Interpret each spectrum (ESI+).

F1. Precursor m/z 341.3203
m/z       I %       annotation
81.0699   20        C6H9+
95.0846   36
121.1012  27        C9H13+
123.1145  26
149.1333  46        C11H17+
161.1316  20
189.1649  21        C14H21+
217.1962  43        C16H25+
231.2102  20        C17H27+
341.3211  100       C25H41+ precursor
ID: Ion formula C25H41+; adduct and structure open. Eluted at 669 s.

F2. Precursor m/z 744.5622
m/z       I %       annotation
244.2264  18
250.1591  36        C18H20N+
252.1778  20
306.3127  21
308.2987  32
550.5209  81        C35H68NO3+
551.5203  19        C39H67O+
568.5300  100       C35H70NO4+
569.5336  58
621.4943  17        C34H69O9+
ID: Ion formula C41H78NO10+; adduct and structure open. Eluted at 701 s.

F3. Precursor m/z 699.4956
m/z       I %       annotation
121.1035  8
183.0450  11        C12H7O2+
313.1443  16        C19H21O4+
313.2729  8
335.2589  9         C21H35O3+
573.4890  100       C37H65O4+
574.4949  59        C37H66O4+•
575.5073  25
696.4733  9
697.5035  10
ID: [M+H]+ of C39H71O8P: CCC=CCC=CCC=CCCCCCCCC(=O)OC(COC(=O)CCCCCCCCCCCCCCC)COP(=O)(O)OCC, or an isomer much like it. Likely class: Glycerophospholipids. Eluted at 701 s.
Structure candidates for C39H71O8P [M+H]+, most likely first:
- CCC=CCC=CCC=CCCCCCCCC(=O)OC(COC(=O)CCCCCCCCCCCCCCC)COP(=O)(O)OCC: 0.39
- CCCCC=CCC=CCCCCCCCC(=O)OC(COC(=O)CCCCCCCC=CCCCCCCC)COP(=O)(O)OCC: 0.04
- CCC=CCC=CCC=CCCCCCCCC(=O)OCC(COP(=O)(O)OCC)OC(=O)CCCCCCCCCCCCCCC (in silico): 0.03
- other: 0.54

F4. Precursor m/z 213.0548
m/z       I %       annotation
115.0554  4
128.0626  32        C10H8+•
155.0596  6
179.0454  9
181.0299  5
184.0530  6         C12H8O2+•
185.0590  12        C12H9O2+ (loss of CO)
186.0683  4
197.0558  4
213.0544  100       C13H9O3+ precursor
ID: Ion formula C13H9O3+; adduct and structure open. Eluted at 897 s.
Structure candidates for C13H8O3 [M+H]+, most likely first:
- 3H-benzo[f]chromene-9,10-dione, O=C1C=Cc2ccc3c(c2C1=O)C=CCO3: 0.20
- 3-(2H-chromen-2-yl)cyclobut-3-ene-1,2-dione, O=c1cc(C2C=Cc3ccccc3O2)c1=O: 0.03
- other: 0.77

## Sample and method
Organism: Citrus sinensis
MS platform: maXis 4G
Preparation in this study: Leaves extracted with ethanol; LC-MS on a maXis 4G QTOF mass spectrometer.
This injection: method: maXis 4G LC-MS; material: leaf; extract: ethanol
Dataset: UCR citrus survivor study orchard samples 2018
